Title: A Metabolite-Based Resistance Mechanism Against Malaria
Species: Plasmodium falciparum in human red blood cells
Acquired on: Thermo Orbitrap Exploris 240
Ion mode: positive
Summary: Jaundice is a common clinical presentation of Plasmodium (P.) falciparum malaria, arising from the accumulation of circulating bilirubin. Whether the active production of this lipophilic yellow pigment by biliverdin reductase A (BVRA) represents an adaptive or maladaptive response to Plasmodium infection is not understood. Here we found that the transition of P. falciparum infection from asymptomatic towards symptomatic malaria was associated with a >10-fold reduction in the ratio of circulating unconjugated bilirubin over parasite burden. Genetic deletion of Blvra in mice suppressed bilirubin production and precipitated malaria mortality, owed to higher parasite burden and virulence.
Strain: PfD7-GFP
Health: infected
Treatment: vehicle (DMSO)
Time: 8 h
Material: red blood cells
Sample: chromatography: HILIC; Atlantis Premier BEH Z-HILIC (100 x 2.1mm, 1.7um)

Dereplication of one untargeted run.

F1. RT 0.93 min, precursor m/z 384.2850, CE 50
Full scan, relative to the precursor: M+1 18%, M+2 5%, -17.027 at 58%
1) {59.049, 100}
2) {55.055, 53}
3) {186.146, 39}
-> Composition C20H38N3O4+; not identified further. This ion alone may not settle the call. Estimated probability 0.91.
Peaks: m/z 55.055 C4H7+; m/z 59.049 C3H7O+

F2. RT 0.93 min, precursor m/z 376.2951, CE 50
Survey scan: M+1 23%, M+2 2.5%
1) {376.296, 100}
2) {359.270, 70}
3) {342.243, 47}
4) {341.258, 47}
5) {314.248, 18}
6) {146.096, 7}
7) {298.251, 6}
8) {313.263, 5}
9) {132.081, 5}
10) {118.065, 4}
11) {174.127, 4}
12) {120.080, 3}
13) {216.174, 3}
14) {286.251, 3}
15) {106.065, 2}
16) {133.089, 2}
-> Likely formula C22H37N3O2 ([M+H]+, ion C22H38N3O2+). Estimated probability 0.74.
Peaks: m/z 118.065 C8H8N+; m/z 120.080 C8H10N+; m/z 132.081 C9H10N+; m/z 146.096 C10H12N+; m/z 174.127 C12H16N+; m/z 216.174 C15H22N+; m/z 313.263 C21H33N2+ (loss of CH5NO2); m/z 314.248 C21H32NO+ (loss of CH6N2O); m/z 341.258 C22H33N2O+ (loss of H2O + NH3); m/z 359.270 C22H35N2O2+ (loss of NH3); m/z 376.296 C22H38N3O2+ precursor

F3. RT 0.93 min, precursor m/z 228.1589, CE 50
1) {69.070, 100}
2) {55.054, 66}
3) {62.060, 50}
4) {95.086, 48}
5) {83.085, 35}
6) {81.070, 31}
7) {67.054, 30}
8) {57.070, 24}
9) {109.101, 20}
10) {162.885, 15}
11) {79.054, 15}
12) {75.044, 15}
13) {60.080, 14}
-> Composition C12H22NO3+; not identified further. Estimated probability 0.99.
Peaks: m/z 55.054 C4H7+; m/z 57.070 C4H9+; m/z 67.054 C5H7+; m/z 69.070 C5H9+; m/z 75.044 C3H7O2+; m/z 79.054 C6H7+; m/z 81.070 C6H9+; m/z 83.085 C6H11+; m/z 95.086 C7H11+; m/z 109.101 C8H13+

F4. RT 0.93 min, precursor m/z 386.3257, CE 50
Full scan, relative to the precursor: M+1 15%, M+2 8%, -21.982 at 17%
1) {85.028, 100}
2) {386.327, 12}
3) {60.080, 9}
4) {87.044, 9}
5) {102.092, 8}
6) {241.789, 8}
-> Composition C22H44NO4+; not identified further. Class: Fatty Acyls. Estimated probability 0.96.
Peaks: m/z 60.080 C3H10N+; m/z 85.028 C4H5O2+; m/z 87.044 C4H7O2+; m/z 386.327 C22H44NO4+ precursor

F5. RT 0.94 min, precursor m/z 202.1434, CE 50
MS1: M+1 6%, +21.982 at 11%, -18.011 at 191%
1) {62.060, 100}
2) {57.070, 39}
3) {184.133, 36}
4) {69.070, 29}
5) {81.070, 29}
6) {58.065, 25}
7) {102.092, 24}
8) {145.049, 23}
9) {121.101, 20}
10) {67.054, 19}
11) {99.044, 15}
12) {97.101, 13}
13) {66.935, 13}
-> Best ion formula, uncertain: C10H20NO3+. Estimated probability 0.86.
Peaks: m/z 57.070 C4H9+; m/z 58.065 C3H8N+; m/z 62.060 C2H8NO+; m/z 67.054 C5H7+; m/z 69.070 C5H9+; m/z 81.070 C6H9+; m/z 97.101 C7H13+; m/z 99.044 C5H7O2+; m/z 102.092 C5H12NO+; m/z 121.101 C9H13+ (loss of CH7NO3); m/z 184.133 C10H18NO2+ (loss of H2O)

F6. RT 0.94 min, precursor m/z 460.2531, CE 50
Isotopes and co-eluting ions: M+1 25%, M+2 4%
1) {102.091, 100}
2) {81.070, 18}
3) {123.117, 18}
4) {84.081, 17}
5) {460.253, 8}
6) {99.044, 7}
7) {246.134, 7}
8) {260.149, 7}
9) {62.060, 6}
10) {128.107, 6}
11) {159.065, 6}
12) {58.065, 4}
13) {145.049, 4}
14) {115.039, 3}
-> The ion is best explained as C22H38NO9+.
Peaks: m/z 81.070 C6H9+; m/z 99.044 C5H7O2+; m/z 123.117 C9H15+; m/z 145.049 C6H9O4+; m/z 159.065 C7H11O4+; m/z 246.134 C11H20NO5+; m/z 260.149 C12H22NO5+; m/z 460.253 C22H38NO9+ precursor

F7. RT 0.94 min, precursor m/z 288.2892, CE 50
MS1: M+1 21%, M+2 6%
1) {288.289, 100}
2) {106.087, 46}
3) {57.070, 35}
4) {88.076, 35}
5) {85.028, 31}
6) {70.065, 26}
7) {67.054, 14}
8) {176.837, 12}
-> Composition C17H38NO2+; not identified further. Estimated probability 1.00.
Peaks: m/z 57.070 C4H9+; m/z 67.054 C5H7+; m/z 288.289 C17H38NO2+ precursor

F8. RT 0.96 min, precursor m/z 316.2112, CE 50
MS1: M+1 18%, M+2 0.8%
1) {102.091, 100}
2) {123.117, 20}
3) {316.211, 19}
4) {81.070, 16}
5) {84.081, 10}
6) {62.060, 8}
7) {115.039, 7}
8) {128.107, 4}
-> Likely formula C16H29NO5 ([M+H]+, ion C16H30NO5+). Class: Fatty Acyls. Estimated probability 0.90.
Structure candidates for C16H29NO5 [M+H]+, most likely first: COC(=O)CCC(=O)OCCN1C(C)(C)CC(O)CC1(C)C: 11%; CC1(C)CC(OC(=O)CCCC(=O)O)CC(C)(C)N1CCO (in silico): 3%; COC(=O)CCC(=O)OC1CC(C)(C)N(CCO)C(C)(C)C1 (in silico): 3%; not listed: 83%
Peaks: m/z 62.060 C2H8NO+; m/z 81.070 C6H9+; m/z 84.081 C5H10N+; m/z 102.091 C5H12NO+; m/z 115.039 C5H7O3+; m/z 123.117 C9H15+; m/z 316.211 C16H30NO5+ precursor

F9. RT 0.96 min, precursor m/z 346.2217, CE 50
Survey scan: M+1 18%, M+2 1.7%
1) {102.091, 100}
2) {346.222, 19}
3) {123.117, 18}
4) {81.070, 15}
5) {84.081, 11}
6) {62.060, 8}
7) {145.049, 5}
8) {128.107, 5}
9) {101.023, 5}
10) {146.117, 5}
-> Composition C17H32NO6+; not identified further. Estimated probability 0.99.
Peaks: m/z 62.060 C2H8NO+; m/z 81.070 C6H9+; m/z 84.081 C5H10N+; m/z 101.023 C4H5O3+; m/z 102.091 C5H12NO+; m/z 123.117 C9H15+; m/z 128.107 C7H14NO+; m/z 145.049 C6H9O4+; m/z 146.117 C7H16NO2+; m/z 346.222 C17H32NO6+ precursor

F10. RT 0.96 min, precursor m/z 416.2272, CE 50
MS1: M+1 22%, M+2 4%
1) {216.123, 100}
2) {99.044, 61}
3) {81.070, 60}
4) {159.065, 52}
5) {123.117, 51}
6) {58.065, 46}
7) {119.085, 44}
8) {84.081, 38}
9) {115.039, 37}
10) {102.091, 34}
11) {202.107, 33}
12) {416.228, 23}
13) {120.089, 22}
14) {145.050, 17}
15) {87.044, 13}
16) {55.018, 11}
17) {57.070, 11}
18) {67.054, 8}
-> Likely formula C20H33NO8 ([M+H]+, ion C20H34NO8+). Estimated probability 0.94.
Structure candidates for C20H33NO8 [M+H]+, most likely first: COC(=O)CCC(=O)OCCN1C(C)(C)CC(OC(=O)CCC(=O)O)CC1(C)C (in silico): 18%; not listed: 82%
Peaks: m/z 55.018 C3H3O+; m/z 57.070 C4H9+; m/z 58.065 C3H8N+; m/z 67.054 C5H7+; m/z 81.070 C6H9+; m/z 84.081 C5H10N+; m/z 87.044 C4H7O2+; m/z 99.044 C5H7O2+; m/z 102.091 C5H12NO+; m/z 115.039 C5H7O3+; m/z 119.085 C9H11+; m/z 123.117 C9H15+; m/z 145.050 C6H9O4+; m/z 159.065 C7H11O4+; m/z 202.107 C9H16NO4+; m/z 216.123 C10H18NO4+; m/z 416.228 C20H34NO8+ precursor

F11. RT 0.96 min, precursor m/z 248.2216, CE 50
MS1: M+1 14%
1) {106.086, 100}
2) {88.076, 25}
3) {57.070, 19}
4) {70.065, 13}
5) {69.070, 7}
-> Composition C13H30NO3+; not identified further. Class: Organonitrogen compounds. Estimated probability 0.99.
Peaks: m/z 57.070 C4H9+; m/z 69.070 C5H9+; m/z 70.065 C4H8N+; m/z 88.076 C4H10NO+; m/z 106.086 C4H12NO2+

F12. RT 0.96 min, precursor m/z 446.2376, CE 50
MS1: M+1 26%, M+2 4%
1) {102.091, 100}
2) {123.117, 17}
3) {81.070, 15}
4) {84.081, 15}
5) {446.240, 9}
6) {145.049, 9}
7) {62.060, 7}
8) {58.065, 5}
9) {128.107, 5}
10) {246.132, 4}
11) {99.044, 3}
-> Best ion formula, uncertain: C21H36NO9+. Estimated probability 0.52.
Peaks: m/z 58.065 C3H8N+; m/z 62.060 C2H8NO+; m/z 81.070 C6H9+; m/z 84.081 C5H10N+; m/z 102.091 C5H12NO+; m/z 123.117 C9H15+; m/z 128.107 C7H14NO+; m/z 145.049 C6H9O4+; m/z 446.240 C21H36NO9+ precursor

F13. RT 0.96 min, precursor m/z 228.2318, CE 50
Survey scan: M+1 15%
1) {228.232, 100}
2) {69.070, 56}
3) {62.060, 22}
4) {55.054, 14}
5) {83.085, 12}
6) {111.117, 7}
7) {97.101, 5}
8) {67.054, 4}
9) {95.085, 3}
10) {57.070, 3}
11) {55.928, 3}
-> Likely formula C14H29NO ([M+H]+, ion C14H30NO+). Estimated probability 0.96.
Peaks: m/z 55.054 C4H7+; m/z 57.070 C4H9+; m/z 62.060 C2H8NO+; m/z 67.054 C5H7+; m/z 69.070 C5H9+; m/z 83.085 C6H11+; m/z 95.085 C7H11+; m/z 97.101 C7H13+; m/z 111.117 C8H15+; m/z 228.232 C14H30NO+ precursor

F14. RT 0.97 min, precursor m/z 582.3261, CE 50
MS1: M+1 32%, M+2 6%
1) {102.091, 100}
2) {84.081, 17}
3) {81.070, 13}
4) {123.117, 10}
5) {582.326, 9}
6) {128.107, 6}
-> Precursor ion composition C30H48NO10+; no structure assigned.
Peaks: m/z 81.070 C6H9+; m/z 123.117 C9H15+; m/z 582.326 C30H48NO10+ precursor

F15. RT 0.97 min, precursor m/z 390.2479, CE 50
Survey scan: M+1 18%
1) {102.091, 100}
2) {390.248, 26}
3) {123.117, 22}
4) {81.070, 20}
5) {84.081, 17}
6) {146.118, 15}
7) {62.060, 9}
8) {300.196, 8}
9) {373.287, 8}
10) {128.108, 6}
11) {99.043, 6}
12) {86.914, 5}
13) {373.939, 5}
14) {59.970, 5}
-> Best ion formula, uncertain: C19H36NO7+. Estimated probability 0.71.
Peaks: m/z 62.060 C2H8NO+; m/z 81.070 C6H9+; m/z 84.081 C5H10N+; m/z 99.043 C5H7O2+; m/z 102.091 C5H12NO+; m/z 123.117 C9H15+; m/z 128.108 C7H14NO+; m/z 146.118 C7H16NO2+; m/z 300.196 C19H26NO2+ (loss of H10O5); m/z 390.248 C19H36NO7+ precursor

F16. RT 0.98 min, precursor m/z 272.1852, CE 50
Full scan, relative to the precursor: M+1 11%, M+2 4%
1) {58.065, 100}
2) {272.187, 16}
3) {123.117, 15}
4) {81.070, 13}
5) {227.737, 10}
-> Likely formula C14H25NO4 ([M+H]+, ion C14H26NO4+). Estimated probability 0.98.
Structure candidates for C14H25NO4 [M+H]+, most likely first: CC1(C)CC(OC(=O)CCCC(=O)O)CC(C)(C)N1: 39%; COC(=O)CCC(=O)OC1CC(C)(C)NC(C)(C)C1: 15%; CC(CC(=O)OC1CC(C)(C)NC(C)(C)C1)C(=O)O: 9%; not listed: 37%
Peaks: m/z 58.065 C3H8N+; m/z 81.070 C6H9+; m/z 123.117 C9H15+; m/z 272.187 C14H26NO4+ precursor

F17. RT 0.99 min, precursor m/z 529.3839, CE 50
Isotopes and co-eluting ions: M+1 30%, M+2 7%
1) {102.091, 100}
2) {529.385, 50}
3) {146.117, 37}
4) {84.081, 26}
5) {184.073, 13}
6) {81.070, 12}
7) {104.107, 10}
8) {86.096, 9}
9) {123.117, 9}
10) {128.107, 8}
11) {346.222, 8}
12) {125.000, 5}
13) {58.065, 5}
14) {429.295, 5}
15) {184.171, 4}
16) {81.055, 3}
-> Likely formula C28H52N2O7 ([M+H]+, ion C28H53N2O7+). Estimated probability 0.91.
Peaks: m/z 58.065 C3H8N+; m/z 81.070 C6H9+; m/z 84.081 C5H10N+; m/z 86.096 C5H12N+; m/z 102.091 C5H12NO+; m/z 104.107 C5H14NO+; m/z 123.117 C9H15+; m/z 128.107 C7H14NO+; m/z 146.117 C7H16NO2+; m/z 184.073 C9H12O4+•; m/z 346.222 C17H32NO6+; m/z 429.295 C22H41N2O6+; m/z 529.385 C28H53N2O7+ precursor

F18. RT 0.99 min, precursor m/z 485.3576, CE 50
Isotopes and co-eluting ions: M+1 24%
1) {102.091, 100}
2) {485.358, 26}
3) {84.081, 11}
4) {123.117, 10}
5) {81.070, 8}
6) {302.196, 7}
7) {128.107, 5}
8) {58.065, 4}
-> Composition C26H49N2O6+; not identified further. Class: Piperidines. Estimated probability 0.99.
Peaks: m/z 58.065 C3H8N+; m/z 81.070 C6H9+; m/z 84.081 C5H10N+; m/z 102.091 C5H12NO+; m/z 123.117 C9H15+; m/z 128.107 C7H14NO+; m/z 302.196 C15H28NO5+; m/z 485.358 C26H49N2O6+ precursor

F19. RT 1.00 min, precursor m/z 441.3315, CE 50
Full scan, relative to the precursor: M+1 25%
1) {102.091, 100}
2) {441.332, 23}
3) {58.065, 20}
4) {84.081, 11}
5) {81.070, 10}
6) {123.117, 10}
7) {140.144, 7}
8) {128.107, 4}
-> Likely formula C24H44N2O5 ([M+H]+, ion C24H45N2O5+). Class: Piperidines. Estimated probability 0.88.
Structure candidates for C24H44N2O5 [M+H]+, most likely first: CC1(C)CC(OC(=O)CCC(=O)OC2CC(C)(C)N(CCO)C(C)(C)C2)CC(C)(C)N1 (in silico): 16%; not listed: 84%
Peaks: m/z 58.065 C3H8N+; m/z 81.070 C6H9+; m/z 84.081 C5H10N+; m/z 102.091 C5H12NO+; m/z 123.117 C9H15+; m/z 128.107 C7H14NO+; m/z 140.144 C9H18N+; m/z 441.332 C24H45N2O5+ precursor

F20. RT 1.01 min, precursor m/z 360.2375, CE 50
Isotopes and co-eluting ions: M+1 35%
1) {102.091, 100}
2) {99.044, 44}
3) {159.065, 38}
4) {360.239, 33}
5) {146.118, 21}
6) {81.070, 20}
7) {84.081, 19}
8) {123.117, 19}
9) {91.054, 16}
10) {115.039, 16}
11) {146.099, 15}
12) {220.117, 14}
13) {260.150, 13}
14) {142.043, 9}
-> Best ion formula, uncertain: C18H34NO6+. Estimated probability 0.81.
Peaks: m/z 81.070 C6H9+; m/z 84.081 C5H10N+; m/z 91.054 C7H7+; m/z 99.044 C5H7O2+; m/z 102.091 C5H12NO+; m/z 115.039 C5H7O3+; m/z 123.117 C9H15+; m/z 146.118 C7H16NO2+; m/z 159.065 C7H11O4+; m/z 220.117 C9H18NO5+; m/z 360.239 C18H34NO6+ precursor

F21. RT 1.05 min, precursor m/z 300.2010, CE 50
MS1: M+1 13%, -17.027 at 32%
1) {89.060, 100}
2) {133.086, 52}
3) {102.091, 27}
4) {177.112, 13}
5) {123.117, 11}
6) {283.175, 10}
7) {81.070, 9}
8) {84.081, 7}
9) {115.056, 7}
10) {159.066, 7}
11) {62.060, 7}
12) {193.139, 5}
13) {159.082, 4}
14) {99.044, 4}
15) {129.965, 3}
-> Composition C12H30NO7+; not identified further. Estimated probability 1.00.
Peaks: m/z 81.070 C6H9+; m/z 89.060 C4H9O2+; m/z 123.117 C9H15+; m/z 133.086 C6H13O3+; m/z 159.066 C7H11O4+; m/z 283.175 C12H27O7+ (loss of NH3)

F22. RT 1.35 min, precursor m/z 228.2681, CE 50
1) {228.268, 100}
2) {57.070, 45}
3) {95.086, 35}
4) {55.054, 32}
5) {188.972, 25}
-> Composition C15H34N+; not identified further. Class: Organonitrogen compounds. Estimated probability 1.00.
Peaks: m/z 55.054 C4H7+; m/z 57.070 C4H9+; m/z 228.268 C15H34N+ precursor

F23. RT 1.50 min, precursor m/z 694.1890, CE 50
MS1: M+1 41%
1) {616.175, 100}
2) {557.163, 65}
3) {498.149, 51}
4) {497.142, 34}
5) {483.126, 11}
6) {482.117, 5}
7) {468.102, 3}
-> Unassigned.

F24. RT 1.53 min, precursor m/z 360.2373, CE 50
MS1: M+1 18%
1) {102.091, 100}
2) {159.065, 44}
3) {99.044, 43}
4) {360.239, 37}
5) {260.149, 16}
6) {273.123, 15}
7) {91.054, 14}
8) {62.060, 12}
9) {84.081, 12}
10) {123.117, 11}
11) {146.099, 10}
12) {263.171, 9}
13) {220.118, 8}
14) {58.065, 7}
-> Best ion formula, uncertain: C18H34NO6+. Estimated probability 0.81.
Peaks: m/z 58.065 C3H8N+; m/z 62.060 C2H8NO+; m/z 84.081 C5H10N+; m/z 91.054 C7H7+; m/z 99.044 C5H7O2+; m/z 102.091 C5H12NO+; m/z 123.117 C9H15+; m/z 159.065 C7H11O4+; m/z 220.118 C9H18NO5+; m/z 260.149 C12H22NO5+; m/z 360.239 C18H34NO6+ precursor

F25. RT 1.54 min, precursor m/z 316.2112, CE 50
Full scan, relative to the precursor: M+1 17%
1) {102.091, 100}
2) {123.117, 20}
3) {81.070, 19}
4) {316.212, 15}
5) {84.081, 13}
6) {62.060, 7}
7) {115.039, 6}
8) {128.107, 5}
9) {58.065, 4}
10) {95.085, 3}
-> Likely formula C16H29NO5 ([M+H]+, ion C16H30NO5+). Class: Fatty Acyls. Estimated probability 0.89.
Structure candidates for C16H29NO5 [M+H]+, most likely first: COC(=O)CCC(=O)OCCN1C(C)(C)CC(O)CC1(C)C: 11%; CC1(C)CC(OC(=O)CCCC(=O)O)CC(C)(C)N1CCO (in silico): 3%; COC(=O)CCC(=O)OC1CC(C)(C)N(CCO)C(C)(C)C1 (in silico): 3%; not listed: 83%
Peaks: m/z 62.060 C2H8NO+; m/z 81.070 C6H9+; m/z 84.081 C5H10N+; m/z 102.091 C5H12NO+; m/z 115.039 C5H7O3+; m/z 123.117 C9H15+; m/z 128.107 C7H14NO+; m/z 316.212 C16H30NO5+ precursor

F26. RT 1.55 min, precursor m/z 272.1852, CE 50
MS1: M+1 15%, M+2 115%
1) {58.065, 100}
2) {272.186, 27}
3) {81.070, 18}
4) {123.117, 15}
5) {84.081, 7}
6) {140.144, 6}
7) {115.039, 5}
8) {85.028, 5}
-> Composition C14H26NO4+; not identified further. Class: Fatty Acyls. Estimated probability 1.00.
Peaks: m/z 58.065 C3H8N+; m/z 81.070 C6H9+; m/z 84.081 C5H10N+; m/z 85.028 C4H5O2+; m/z 115.039 C5H7O3+; m/z 123.117 C9H15+; m/z 140.144 C9H18N+; m/z 272.186 C14H26NO4+ precursor

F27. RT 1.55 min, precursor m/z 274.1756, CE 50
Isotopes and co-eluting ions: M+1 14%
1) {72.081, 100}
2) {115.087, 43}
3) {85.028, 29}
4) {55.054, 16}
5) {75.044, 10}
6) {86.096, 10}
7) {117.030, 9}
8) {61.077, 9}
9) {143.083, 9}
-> Formula C12H23N3O4 ([M+H]+), rings plus double bonds: 3. No structure assigned.
Peaks: m/z 55.054 C4H7+; m/z 61.077 C2H9N2+; m/z 72.081 C4H10N+; m/z 75.044 C3H7O2+; m/z 85.028 C4H5O2+; m/z 86.096 C5H12N+; m/z 115.087 C5H11N2O+; m/z 117.030 C3H5N2O3+

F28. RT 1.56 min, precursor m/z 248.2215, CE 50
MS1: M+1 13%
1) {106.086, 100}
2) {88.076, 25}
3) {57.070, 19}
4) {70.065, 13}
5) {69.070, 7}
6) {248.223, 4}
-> Composition C13H30NO3+; not identified further. Class: Organonitrogen compounds. Estimated probability 0.99.
Peaks: m/z 57.070 C4H9+; m/z 69.070 C5H9+; m/z 70.065 C4H8N+; m/z 88.076 C4H10NO+; m/z 106.086 C4H12NO2+; m/z 248.223 C13H30NO3+ precursor

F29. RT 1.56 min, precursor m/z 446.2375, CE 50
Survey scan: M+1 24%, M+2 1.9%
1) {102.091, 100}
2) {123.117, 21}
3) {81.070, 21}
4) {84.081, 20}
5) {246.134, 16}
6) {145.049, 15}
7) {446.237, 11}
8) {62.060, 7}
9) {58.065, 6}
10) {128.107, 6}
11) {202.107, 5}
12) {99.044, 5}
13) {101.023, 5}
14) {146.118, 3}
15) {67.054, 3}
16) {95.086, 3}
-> Best ion formula, uncertain: C21H36NO9+. Estimated probability 0.52.
Peaks: m/z 58.065 C3H8N+; m/z 62.060 C2H8NO+; m/z 81.070 C6H9+; m/z 84.081 C5H10N+; m/z 99.044 C5H7O2+; m/z 101.023 C4H5O3+; m/z 102.091 C5H12NO+; m/z 123.117 C9H15+; m/z 128.107 C7H14NO+; m/z 145.049 C6H9O4+; m/z 202.107 C9H16NO4+; m/z 246.134 C11H20NO5+; m/z 446.237 C21H36NO9+ precursor
